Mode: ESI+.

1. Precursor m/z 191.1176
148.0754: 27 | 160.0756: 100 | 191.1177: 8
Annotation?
Likely formula C11H14N2O ([M+H]+, ion C11H15N2O+). RT 0.5 min.
Structure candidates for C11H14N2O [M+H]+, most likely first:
  N-Methylserotonin, CNCCc1c[nH]c2ccc(O)cc12 (0.25)
  Norpsilocin, CNCCc1c[nH]c2cccc(O)c12 (0.07)
  alline, CN1CCC2(O)c3ccccc3NC12 (0.04)
  something else (0.64)
Annotated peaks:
  m/z 191.1177 C11H15N2O+ precursor
  m/z 160.0756 C10H10NO+ (loss of CH5N)
  m/z 148.0754 C9H10NO+ (loss of C2H5N)

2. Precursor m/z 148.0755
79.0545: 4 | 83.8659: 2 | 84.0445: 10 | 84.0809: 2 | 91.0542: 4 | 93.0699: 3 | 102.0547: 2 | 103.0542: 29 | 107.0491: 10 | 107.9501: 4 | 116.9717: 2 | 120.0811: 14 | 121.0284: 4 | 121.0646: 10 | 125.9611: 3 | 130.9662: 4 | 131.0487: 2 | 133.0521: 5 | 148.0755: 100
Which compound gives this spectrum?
Ion formula C9H10NO+; adduct and structure open. May be an in-source fragment. RT 0.5 min.
Annotated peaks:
  m/z 148.0755 C9H10NO+ precursor
  m/z 133.0521 C8H7NO+•
  m/z 131.0487 C9H7O+ (loss of NH3)
  m/z 121.0646 C8H9O+ (loss of HCN)
  m/z 120.0811 C8H10N+ (loss of CO)
  m/z 107.0491 C7H7O+ (loss of C2H3N)
  m/z 103.0542 C8H7+ (loss of CH3NO)
  m/z 93.0699 C7H9+ (loss of C2HNO)
  m/z 91.0542 C7H7+ (loss of C2H3NO)
  m/z 84.0445 C4H6NO+ (loss of C5H4)
  m/z 79.0545 C6H7+ (loss of C3H3NO)

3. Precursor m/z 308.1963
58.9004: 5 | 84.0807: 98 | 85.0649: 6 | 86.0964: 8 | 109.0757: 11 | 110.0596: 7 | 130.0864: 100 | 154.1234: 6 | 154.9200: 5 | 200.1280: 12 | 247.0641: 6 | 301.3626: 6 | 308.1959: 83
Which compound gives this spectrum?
Tentative composition C16H26N3O3+. RT 0.6 min.
Annotated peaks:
  m/z 308.1959 C16H26N3O3+ precursor
  m/z 200.1280 C10H18NO3+
  m/z 154.1234 C9H16NO+
  m/z 130.0864 C6H12NO2+
  m/z 110.0596 C6H8NO+
  m/z 109.0757 C6H9N2+
  m/z 86.0964 C5H12N+
  m/z 85.0649 C5H9O+
  m/z 84.0807 C5H10N+

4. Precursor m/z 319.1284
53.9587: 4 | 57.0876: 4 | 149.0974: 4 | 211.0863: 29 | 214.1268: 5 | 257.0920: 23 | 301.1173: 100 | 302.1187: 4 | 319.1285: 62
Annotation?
Tentative composition C16H19N2O5+. RT 0.6 min.
Structure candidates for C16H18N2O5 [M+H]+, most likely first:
  OCc1cc2c([nH]c3ccccc32)c(C(O)C(O)C(O)CO)n1 (0.06)
  1-(1H-perimidin-2-yl)pentane-1,2,3,4,5-pentol, OCC(O)C(O)C(O)C(O)C1=Nc2cccc3cccc(c23)N1 (0.05)
  something else (0.89)
Annotated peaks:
  m/z 319.1285 C16H19N2O5+ precursor
  m/z 301.1173 C16H17N2O4+ (loss of H2O)
  m/z 257.0920 C14H13N2O3+ (loss of C2H6O2)
  m/z 211.0863 C13H11N2O+

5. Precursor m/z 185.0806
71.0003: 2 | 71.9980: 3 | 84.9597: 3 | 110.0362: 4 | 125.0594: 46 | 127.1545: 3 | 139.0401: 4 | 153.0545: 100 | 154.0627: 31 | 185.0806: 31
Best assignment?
Likely formula C9H12O4 ([M+H]+, ion C9H13O4+). RT 1.9 min.
Structure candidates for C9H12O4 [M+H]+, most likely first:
  3,4,5-Trimethoxyphenol, COc1cc(O)cc(OC)c1OC (0.27)
  2,4,5-trimethoxyphenol, COc1cc(OC)c(OC)cc1O (0.14)
  2,4,6-Trimethoxyphenol, COc1cc(OC)c(O)c(OC)c1 (0.03)
  something else (0.56)
Annotated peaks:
  m/z 185.0806 C9H13O4+ precursor
  m/z 154.0627 C8H10O3+•
  m/z 153.0545 C8H9O3+ (loss of CH4O)
  m/z 125.0594 C7H9O2+ (loss of C2H4O2)

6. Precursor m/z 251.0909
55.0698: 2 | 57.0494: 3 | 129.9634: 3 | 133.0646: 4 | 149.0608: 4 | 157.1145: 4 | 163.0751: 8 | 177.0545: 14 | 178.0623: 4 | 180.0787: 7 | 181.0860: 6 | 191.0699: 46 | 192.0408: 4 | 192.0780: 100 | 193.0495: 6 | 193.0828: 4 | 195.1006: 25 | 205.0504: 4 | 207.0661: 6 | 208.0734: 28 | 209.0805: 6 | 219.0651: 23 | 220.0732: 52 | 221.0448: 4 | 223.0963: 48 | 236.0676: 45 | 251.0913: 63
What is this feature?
Ion formula C13H15O5+; adduct and structure open. RT 2.2 min.
Annotated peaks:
  m/z 251.0913 C13H15O5+ precursor
  m/z 236.0676 C12H12O5+•
  m/z 223.0963 C12H15O4+ (loss of CO)
  m/z 221.0448 C11H9O5+ (loss of C2H6)
  m/z 220.0732 C12H12O4+•
  m/z 219.0651 C12H11O4+ (loss of CH4O)
  m/z 209.0805 C11H13O4+ (loss of C2H2O)
  m/z 208.0734 C11H12O4+•
  m/z 195.1006 C11H15O3+ (loss of C2O2)
  m/z 193.0495 C10H9O4+ (loss of C3H6O)
  m/z 192.0780 C11H12O3+•
  m/z 191.0699 C11H11O3+ (loss of C2H4O2)
  m/z 181.0860 C10H13O3+ (loss of C3H2O2)
  m/z 177.0545 C10H9O3+ (loss of C3H6O2)
  m/z 163.0751 C10H11O2+ (loss of C3H4O3)

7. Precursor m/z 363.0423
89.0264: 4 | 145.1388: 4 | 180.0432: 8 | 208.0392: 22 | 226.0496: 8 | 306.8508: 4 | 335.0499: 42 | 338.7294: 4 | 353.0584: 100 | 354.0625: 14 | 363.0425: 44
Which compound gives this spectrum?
No confident match or formula. RT 2.4 min.

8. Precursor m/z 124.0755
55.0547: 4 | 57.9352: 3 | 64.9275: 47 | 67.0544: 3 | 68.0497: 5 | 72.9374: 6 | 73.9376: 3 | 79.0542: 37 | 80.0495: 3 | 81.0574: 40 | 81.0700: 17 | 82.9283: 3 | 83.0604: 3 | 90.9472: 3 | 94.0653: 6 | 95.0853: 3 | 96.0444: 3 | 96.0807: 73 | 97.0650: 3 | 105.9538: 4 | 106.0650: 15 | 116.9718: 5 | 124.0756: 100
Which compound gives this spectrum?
Ion formula C7H10NO+; adduct and structure open. RT 2.5 min.
Annotated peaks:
  m/z 124.0756 C7H10NO+ precursor
  m/z 106.0650 C7H8N+ (loss of H2O)
  m/z 97.0650 C6H9O+ (loss of HCN)
  m/z 96.0807 C6H10N+ (loss of CO)
  m/z 94.0653 C6H8N+ (loss of CH2O)
  m/z 81.0700 C6H9+ (loss of HNCO)
  m/z 80.0495 C5H6N+ (loss of C2H4O)
  m/z 79.0542 C6H7+ (loss of CH3NO)
  m/z 68.0497 C4H6N+ (loss of C3H4O)
  m/z 67.0544 C5H7+ (loss of C2H3NO)
  m/z 55.0547 C4H7+ (loss of C3H3NO)

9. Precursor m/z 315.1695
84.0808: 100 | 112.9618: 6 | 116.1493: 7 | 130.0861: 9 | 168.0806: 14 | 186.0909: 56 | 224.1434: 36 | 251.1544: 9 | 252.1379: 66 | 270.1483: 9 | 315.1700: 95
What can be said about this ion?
Ion formula C18H23N2O3+; adduct and structure open. RT 2.7 min.
Annotated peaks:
  m/z 315.1700 C18H23N2O3+ precursor
  m/z 270.1483 C17H20NO2+ (loss of CH3NO)
  m/z 252.1379 C17H18NO+ (loss of CH5NO2)
  m/z 251.1544 C17H19N2+ (loss of CH2O2 + H2O)
  m/z 224.1434 C16H18N+ (loss of C2H5NO3)
  m/z 186.0909 C12H12NO+
  m/z 168.0806 C12H10N+
  m/z 130.0861 C6H12NO2+
  m/z 84.0808 C5H10N+

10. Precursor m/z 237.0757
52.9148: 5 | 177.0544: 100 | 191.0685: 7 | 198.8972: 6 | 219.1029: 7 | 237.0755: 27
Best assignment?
Ion formula C12H13O5+; adduct and structure open. RT 2.7 min.
Structure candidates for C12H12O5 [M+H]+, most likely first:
  COc1c(O)c(CCC(=O)O)cc2ccoc12 (0.07)
  COc1c(O)cc2ccoc(CCC(=O)O)c1-2 (0.05)
  methyl (Z)-4-hydroxy-4-(4-methoxyphenyl)-2-oxobut-3-enoate, COC(=O)C(=O)C=C(O)c1ccc(OC)cc1 (0.04)
  something else (0.84)
Annotated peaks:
  m/z 237.0755 C12H13O5+ precursor
  m/z 177.0544 C10H9O3+ (loss of C2H4O2)

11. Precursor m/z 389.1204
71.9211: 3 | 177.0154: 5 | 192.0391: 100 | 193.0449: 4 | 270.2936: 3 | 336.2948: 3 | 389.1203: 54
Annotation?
Likely formula C18H22O8 ([M+Na]+, ion C18H22NaO8+). RT 2.9 min.
Structure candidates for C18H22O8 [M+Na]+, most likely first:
  COc1cc(C(O)C(CO)Oc2c(OC)cc(O)cc2OC)ccc1O (0.15)
  COc1cc(C(O)COc2c(OC)cc(O)cc2OC)cc(OC)c1O (in silico) (0.03)
  something else (0.82)
Annotated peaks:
  m/z 389.1203 C18H22NaO8+ precursor
  m/z 192.0391 C8H9NaO4+•
  m/z 177.0154 C7H6NaO4+

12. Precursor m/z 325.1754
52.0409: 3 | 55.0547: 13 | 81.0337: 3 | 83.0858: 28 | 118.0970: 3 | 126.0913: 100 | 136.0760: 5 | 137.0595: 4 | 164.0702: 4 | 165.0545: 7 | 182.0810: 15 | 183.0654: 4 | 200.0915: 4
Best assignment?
Tentative composition C16H25N2O5+. RT 2.9 min.
Annotated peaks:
  m/z 183.0654 C9H11O4+
  m/z 182.0810 C9H12NO3+
  m/z 165.0545 C9H9O3+
  m/z 164.0702 C9H10NO2+
  m/z 136.0760 C8H10NO+
  m/z 126.0913 C7H12NO+
  m/z 83.0858 C6H11+
  m/z 55.0547 C4H7+

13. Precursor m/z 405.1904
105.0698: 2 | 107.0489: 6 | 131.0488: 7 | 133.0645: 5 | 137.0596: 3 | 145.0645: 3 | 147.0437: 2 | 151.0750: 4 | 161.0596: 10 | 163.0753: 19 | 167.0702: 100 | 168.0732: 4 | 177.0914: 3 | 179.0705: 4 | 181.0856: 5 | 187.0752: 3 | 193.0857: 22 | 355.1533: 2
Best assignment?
Level 3: related to the [M+H]+ ion of Hexahydrocurcumin, COc1cc(CCC(=O)CC(O)CCc2ccc(O)c(OC)c2)ccc1O, with +CH2O (+30.0106 Da). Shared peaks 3, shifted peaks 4. Formula C22H28O7, [M+H]+. The link is tentative. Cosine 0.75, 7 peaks. RT 3.1 min.
Annotated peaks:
  m/z 193.0857 C11H13O3+
  m/z 179.0705 C10H11O3+
  m/z 177.0914 C11H13O2+
  m/z 167.0702 C9H11O3+
  m/z 163.0753 C10H11O2+
  m/z 161.0596 C10H9O2+
  m/z 145.0645 C10H9O+
  m/z 137.0596 C8H9O2+
  m/z 131.0488 C9H7O+

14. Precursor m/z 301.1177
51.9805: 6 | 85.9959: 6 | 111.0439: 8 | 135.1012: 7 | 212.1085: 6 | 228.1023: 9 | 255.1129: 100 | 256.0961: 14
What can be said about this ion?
Likely formula C16H16N2O4 ([M+H]+, ion C16H17N2O4+). RT 3.3 min.
Annotated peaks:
  m/z 256.0961 C15H14NO3+ (loss of CH3NO)
  m/z 255.1129 C15H15N2O2+ (loss of CH2O2)
  m/z 228.1023 C14H14NO2+ (loss of C2H3NO2)
  m/z 111.0439 C6H7O2+

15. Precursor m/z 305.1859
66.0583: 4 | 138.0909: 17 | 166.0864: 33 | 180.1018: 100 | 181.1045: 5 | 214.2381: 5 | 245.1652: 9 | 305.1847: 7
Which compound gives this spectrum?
Ion formula C17H25N2O3+; adduct and structure open. RT 3.4 min.
Annotated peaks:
  m/z 305.1847 C17H25N2O3+ precursor
  m/z 245.1652 C15H21N2O+ (loss of C2H4O2)
  m/z 180.1018 C10H14NO2+
  m/z 166.0864 C9H12NO2+
  m/z 138.0909 C8H12NO+

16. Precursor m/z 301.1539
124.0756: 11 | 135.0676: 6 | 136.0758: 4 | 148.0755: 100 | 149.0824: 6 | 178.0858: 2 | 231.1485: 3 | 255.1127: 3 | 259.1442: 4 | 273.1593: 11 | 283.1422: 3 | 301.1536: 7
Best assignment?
Ion formula C17H21N2O3+; adduct and structure open. RT 3.5 min.
Annotated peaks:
  m/z 301.1536 C17H21N2O3+ precursor
  m/z 273.1593 C16H21N2O2+ (loss of CO)
  m/z 259.1442 C15H19N2O2+ (loss of C2H2O)
  m/z 148.0755 C9H10NO+
  m/z 124.0756 C7H10NO+

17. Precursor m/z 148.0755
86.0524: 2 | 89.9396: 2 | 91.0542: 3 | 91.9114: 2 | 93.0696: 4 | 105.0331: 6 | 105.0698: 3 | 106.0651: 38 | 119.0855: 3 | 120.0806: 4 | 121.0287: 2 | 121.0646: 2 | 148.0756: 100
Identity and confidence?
Ion formula C9H10NO+; adduct and structure open. Possibly an in-source product of scan 16. RT 3.5 min.
Annotated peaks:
  m/z 148.0756 C9H10NO+ precursor
  m/z 121.0646 C8H9O+ (loss of HCN)
  m/z 120.0806 C8H10N+ (loss of CO)
  m/z 106.0651 C7H8N+ (loss of C2H2O)
  m/z 105.0698 C8H9+ (loss of HNCO)
  m/z 105.0331 C7H5O+ (loss of C2H5N)
  m/z 93.0696 C7H9+ (loss of C2HNO)
  m/z 91.0542 C7H7+ (loss of C2H3NO)

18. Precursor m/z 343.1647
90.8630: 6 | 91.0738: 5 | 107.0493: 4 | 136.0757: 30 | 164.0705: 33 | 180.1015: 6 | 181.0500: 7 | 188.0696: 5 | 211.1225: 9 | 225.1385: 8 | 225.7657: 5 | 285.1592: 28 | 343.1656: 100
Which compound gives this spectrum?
Likely formula C19H22N2O4 ([M+H]+, ion C19H23N2O4+). RT 3.8 min.
Annotated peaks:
  m/z 343.1656 C19H23N2O4+ precursor
  m/z 285.1592 C17H21N2O2+ (loss of C2H2O2)
  m/z 225.1385 C15H17N2+
  m/z 211.1225 C14H15N2+
  m/z 188.0696 C11H10NO2+
  m/z 181.0500 C9H9O4+
  m/z 180.1015 C10H14NO2+
  m/z 164.0705 C9H10NO2+
  m/z 136.0757 C8H10NO+
  m/z 107.0493 C7H7O+

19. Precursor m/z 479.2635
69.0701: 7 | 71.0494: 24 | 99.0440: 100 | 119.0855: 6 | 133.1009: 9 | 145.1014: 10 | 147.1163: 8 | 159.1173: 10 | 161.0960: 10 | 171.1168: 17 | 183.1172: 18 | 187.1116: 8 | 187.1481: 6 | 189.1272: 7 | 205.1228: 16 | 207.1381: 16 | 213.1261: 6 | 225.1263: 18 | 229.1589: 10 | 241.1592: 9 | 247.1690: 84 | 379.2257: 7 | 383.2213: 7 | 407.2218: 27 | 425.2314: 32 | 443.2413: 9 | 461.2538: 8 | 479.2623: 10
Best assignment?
Likely formula C26H38O8 ([M+H]+, ion C26H39O8+). RT 4.0 min.
Annotated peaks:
  m/z 479.2623 C26H39O8+ precursor
  m/z 461.2538 C26H37O7+ (loss of H2O)
  m/z 443.2413 C26H35O6+ (loss of 2 H2O)
  m/z 425.2314 C26H33O5+ (loss of 3 H2O)
  m/z 407.2218 C26H31O4+ (loss of H8O4)
  m/z 383.2213 C24H31O4+ (loss of C2H8O4)
  m/z 379.2257 C25H31O3+
  m/z 247.1690 C16H23O2+
  m/z 241.1592 C17H21O+
  m/z 229.1589 C16H21O+
  m/z 225.1263 C16H17O+
  m/z 207.1381 C13H19O2+
  m/z 205.1228 C13H17O2+
  m/z 189.1272 C13H17O+
  m/z 187.1481 C14H19+
  m/z 187.1116 C13H15O+
  m/z 183.1172 C14H15+
  m/z 171.1168 C13H15+
  m/z 161.0960 C11H13O+
  m/z 159.1173 C12H15+
  m/z 147.1163 C11H15+
  m/z 145.1014 C11H13+
  m/z 133.1009 C10H13+
  m/z 119.0855 C9H11+
  m/z 99.0440 C5H7O2+
  m/z 71.0494 C4H7O+
  m/z 69.0701 C5H9+

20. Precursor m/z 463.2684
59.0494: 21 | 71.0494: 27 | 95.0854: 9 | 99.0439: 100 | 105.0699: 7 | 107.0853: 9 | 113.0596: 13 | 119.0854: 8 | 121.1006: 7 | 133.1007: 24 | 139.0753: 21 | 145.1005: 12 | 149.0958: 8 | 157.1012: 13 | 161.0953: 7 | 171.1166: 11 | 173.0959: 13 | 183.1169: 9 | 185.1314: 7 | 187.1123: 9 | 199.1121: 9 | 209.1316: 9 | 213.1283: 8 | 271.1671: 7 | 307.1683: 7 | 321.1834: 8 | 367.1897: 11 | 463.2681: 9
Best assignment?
Ion formula C26H39O7+; adduct and structure open. RT 4.0 min.
Annotated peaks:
  m/z 463.2681 C26H39O7+ precursor
  m/z 367.1897 C23H27O4+ (loss of C3H12O3)
  m/z 209.1316 C16H17+
  m/z 199.1121 C14H15O+
  m/z 187.1123 C13H15O+
  m/z 185.1314 C14H17+
  m/z 183.1169 C14H15+
  m/z 173.0959 C12H13O+
  m/z 171.1166 C13H15+
  m/z 161.0953 C11H13O+
  m/z 157.1012 C12H13+
  m/z 149.0958 C10H13O+
  m/z 145.1005 C11H13+
  m/z 139.0753 C8H11O2+
  m/z 133.1007 C10H13+
  m/z 121.1006 C9H13+
  m/z 119.0854 C9H11+
  m/z 113.0596 C6H9O2+
  m/z 107.0853 C8H11+
  m/z 105.0699 C8H9+
  m/z 99.0439 C5H7O2+
  m/z 95.0854 C7H11+
  m/z 71.0494 C4H7O+
  m/z 59.0494 C3H7O+

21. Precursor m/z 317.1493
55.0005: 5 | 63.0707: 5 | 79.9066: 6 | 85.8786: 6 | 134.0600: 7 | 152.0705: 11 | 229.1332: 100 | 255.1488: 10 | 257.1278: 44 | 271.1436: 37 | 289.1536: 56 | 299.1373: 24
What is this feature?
Likely formula C17H20N2O4 ([M+H]+, ion C17H21N2O4+). RT 4.3 min.
Structure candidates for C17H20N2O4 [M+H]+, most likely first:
  CCC1=C(C)C(=O)NC1=Cc1[nH]c(C=O)c(CCC(=O)O)c1C (in silico) (0.11)
  CCC1=C(C)C(=Cc2[nH]c(C=O)c(CCC(=O)O)c2C)NC1=O (in silico) (0.05)
  something else (0.84)
Annotated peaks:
  m/z 289.1536 C16H21N2O3+ (loss of CO)
  m/z 271.1436 C16H19N2O2+ (loss of CH2O2)
  m/z 257.1278 C15H17N2O2+ (loss of C2H4O2)
  m/z 255.1488 C16H19N2O+ (loss of CH2O3)
  m/z 229.1332 C14H17N2O+ (loss of C3H4O3)
  m/z 152.0705 C8H10NO2+
  m/z 134.0600 C8H8NO+

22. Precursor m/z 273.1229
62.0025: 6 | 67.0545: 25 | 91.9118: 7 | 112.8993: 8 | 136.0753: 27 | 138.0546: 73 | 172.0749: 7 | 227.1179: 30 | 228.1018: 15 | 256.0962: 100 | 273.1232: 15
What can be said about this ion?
Likely formula C15H16N2O3 ([M+H]+, ion C15H17N2O3+). RT 4.3 min.
Annotated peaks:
  m/z 273.1232 C15H17N2O3+ precursor
  m/z 256.0962 C15H14NO3+ (loss of NH3)
  m/z 228.1018 C14H14NO2+ (loss of CH3NO)
  m/z 227.1179 C14H15N2O+ (loss of CH2O2)
  m/z 172.0749 C11H10NO+
  m/z 138.0546 C7H8NO2+
  m/z 136.0753 C8H10NO+
  m/z 67.0545 C5H7+
  m/z 62.0025 C4N+

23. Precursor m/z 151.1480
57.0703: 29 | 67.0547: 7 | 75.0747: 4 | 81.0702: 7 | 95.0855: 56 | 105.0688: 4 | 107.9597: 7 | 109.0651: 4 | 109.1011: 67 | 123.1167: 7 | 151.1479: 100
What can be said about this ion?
Ion formula C11H19+; adduct and structure open. RT 4.8 min.
Annotated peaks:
  m/z 151.1479 C11H19+ precursor
  m/z 123.1167 C9H15+ (loss of C2H4)
  m/z 109.1011 C8H13+ (loss of C3H6)
  m/z 95.0855 C7H11+ (loss of C4H8)
  m/z 81.0702 C6H9+ (loss of C5H10)
  m/z 67.0547 C5H7+ (loss of C6H12)
  m/z 57.0703 C4H9+ (loss of C7H10)

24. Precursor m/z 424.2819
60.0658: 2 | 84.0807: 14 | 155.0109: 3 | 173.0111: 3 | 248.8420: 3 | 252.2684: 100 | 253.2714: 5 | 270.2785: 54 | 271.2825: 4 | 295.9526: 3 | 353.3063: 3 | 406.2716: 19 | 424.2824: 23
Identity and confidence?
Likely formula C20H42NO6P ([M+H]+, ion C20H43NO6P+). RT 6.0 min.
Annotated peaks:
  m/z 424.2824 C20H43NO6P+ precursor
  m/z 406.2716 C20H41NO5P+ (loss of H2O)
  m/z 270.2785 C17H36NO+
  m/z 252.2684 C17H34N+
  m/z 84.0807 C5H10N+

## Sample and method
Organism or sample type: Homo sapiens
Mass spectrometer: Q Exactive
Time: visit 1
Method: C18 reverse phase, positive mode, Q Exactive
Extract: ethanol-water (9:1)
Material: stool
Treatment: sleep restriction/sleep loss
Data set: ONR Primary - Stool
MassIVE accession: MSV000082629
